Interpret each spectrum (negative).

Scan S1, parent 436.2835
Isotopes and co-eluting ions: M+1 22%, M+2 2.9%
High (> 30 %):
436.283 [precursor]	239.238 [C16H31O-]	196.038 [C5H11NO5P-]	140.012 [C2H7NO4P-]	78.959 [O3P-]
Low (≤ 10 %):
375.230 [C19H36O5P-]	237.222 [C16H29O-]	152.996 [C3H6O5P-]	122.001 [C2H5NO3P-]
Ion formula C21H43NO6P-; adduct and structure open. Class: Glycerophospholipids. It comes off at 684 s. Collision energy 35.

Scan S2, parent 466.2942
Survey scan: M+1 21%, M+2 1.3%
High (> 30 %):
269.249 [C17H33O2-]
Mid (10–30 %):
466.294 [precursor]	78.959 [O3P-]
Low (≤ 10 %):
270.252	214.048	196.038 [C5H11NO5P-]	152.996	140.012 [C2H7NO4P-]	96.960
Lipid: LPE 17:0 (C22H46NO7P, [M-H]-). It comes off at 683 s. Collision energy 35.

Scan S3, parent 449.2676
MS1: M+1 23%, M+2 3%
High (> 30 %):
281.248 [C18H33O2-]
Mid (10–30 %):
449.266 [precursor]	167.011 [C4H8O5P-]
Low (≤ 10 %):
185.022	110.985 [CH4O4P-]	78.959 [O3P-]
Likely formula C22H43O7P ([M-H]-, ion C22H42O7P-). Class: Glycerophospholipids. It comes off at 683 s. Collision energy 35.
Structure candidates for C22H43O7P [M-H]-, most likely first: 0.47 CCCCCCCCC=CCCCCCCCC(=O)OCC(O)COP(=O)(O)OC; 0.17 CCCCCCCCC=CCCCCCCCC(=O)OC(CO)COP(=O)(O)OC; 0.04 (2-methoxy-3-phosphonooxypropyl) (Z)-octadec-9-enoate, CCCCCCCCC=CCCCCCCCC(=O)OCC(COP(=O)(O)O)OC; 0.32 not listed

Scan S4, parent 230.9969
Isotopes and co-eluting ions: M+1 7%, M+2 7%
High (> 30 %):
151.040 [C8H7O3-]
Mid (10–30 %):
136.016 [C7H4O3-•]	92.026 [C6H4O-•]
Low (≤ 10 %):
230.997 [precursor]	110.976
Likely formula C8H8O6S ([M-H]-, ion C8H7O6S-). It comes off at 682 s. Collision energy 35.
Structure candidates for C8H8O6S [M-H]-, most likely first: 0.49 methyl-4-hydroxybenzoate O-sulfate, COC(=O)c1ccc(OS(=O)(=O)O)cc1; 0.04 Vanillin-4-sulfate, COc1cc(C=O)ccc1OS(=O)(=O)O; 0.03 COC(=O)c1cccc(OS(=O)(=O)O)c1 (in silico); 0.44 not listed

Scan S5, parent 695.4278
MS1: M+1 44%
High (> 30 %):
277.181 [C17H25O3- from *OC(=O)CCc1cc(C(C)(C)C)c(O)c(C(C)(C)C)c1]
Mid (10–30 %):
417.239 [C23H33N2O5-]	59.014 [C2H3O2- acetate or sugar cross-ring ion]
Low (≤ 10 %):
695.427 [precursor]	233.191 [C16H25O- from *CCc1cc(C(C)(C)C)c(O)c(C(C)(C)C)c1]	205.160 [C14H21O- from *c1cc(C(C)(C)C)c(O)c(C(C)(C)C)c1]
Neutral formula C40H60N2O8 ([M-H]-); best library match Antioxidant 697, SMILES CC(C)(C)c1cc(CCC(=O)OCCNC(=O)C(=O)NCCOC(=O)CCc2cc(C(C)(C)C)c(O)c(C(C)(C)C)c2)cc(C(C)(C)C)c1O. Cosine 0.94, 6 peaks. It comes off at 683 s. Collision energy 35.

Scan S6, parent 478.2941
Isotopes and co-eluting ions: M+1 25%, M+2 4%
High (> 30 %):
281.249 [C18H33O2-]
Mid (10–30 %):
478.294 [precursor]
Low (≤ 10 %):
282.252	196.038 [C5H11NO5P-]	140.012	78.959 [O3P-]
Level 3: LPE 18:1 | C23H46NO7P | [M-H]-. It comes off at 682 s. Collision energy 35.

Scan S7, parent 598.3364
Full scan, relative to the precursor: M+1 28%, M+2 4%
High (> 30 %):
436.283 [C21H43NO6P-]	196.038 [C5H11NO5P-]	78.959 [O3P-]
Mid (10–30 %):
598.337 [precursor]	239.238 [C16H31O-]	152.995 [C3H6O5P-]	140.012 [C2H7NO4P-]
Low (≤ 10 %):
478.292	459.815	393.243	375.230	338.782	299.771	282.252	281.248 [C18H33O2-]	241.011	163.874	103.113	79.957	79.894
Formula only (level 4): ion C27H53NO11P-; adduct uncertain. It comes off at 682 s. Collision energy 35.

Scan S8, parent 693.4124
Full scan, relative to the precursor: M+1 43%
High (> 30 %):
693.412 [precursor]	277.180 [C17H25O3-]	257.155 [C17H21O2-]	231.175 [C16H23O-]
Mid (10–30 %):
275.165 [C17H23O3-]	59.014 [C2H3O2-]
Low (≤ 10 %):
640.184	415.223 [C23H31N2O5-]	389.444	254.832	232.179	179.054	157.061 [C6H9N2O3-]	80.020	78.959
Likely formula C40H58N2O8 ([M-H]-, ion C40H57N2O8-). Class: Carboxylic acids and derivatives. It comes off at 685 s. Collision energy 35.
Structure candidates for C40H58N2O8 [M-H]-, most likely first: 0.22 CC(C)(C)c1cc(C=CC(=O)OCCNC(=O)C(=O)NCCOC(=O)CCc2cc(C(C)(C)C)c(O)c(C(C)(C)C)c2)cc(C(C)(C)C)c1O (in silico); 0.78 not listed

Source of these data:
Source: Homo sapiens
Mass spectrometer: Thermo Fusion Tribrid Orbitrap
Treatment: before FMT-AID
Material: colon biopsy
Clinical group: ulcerative colitis
Sample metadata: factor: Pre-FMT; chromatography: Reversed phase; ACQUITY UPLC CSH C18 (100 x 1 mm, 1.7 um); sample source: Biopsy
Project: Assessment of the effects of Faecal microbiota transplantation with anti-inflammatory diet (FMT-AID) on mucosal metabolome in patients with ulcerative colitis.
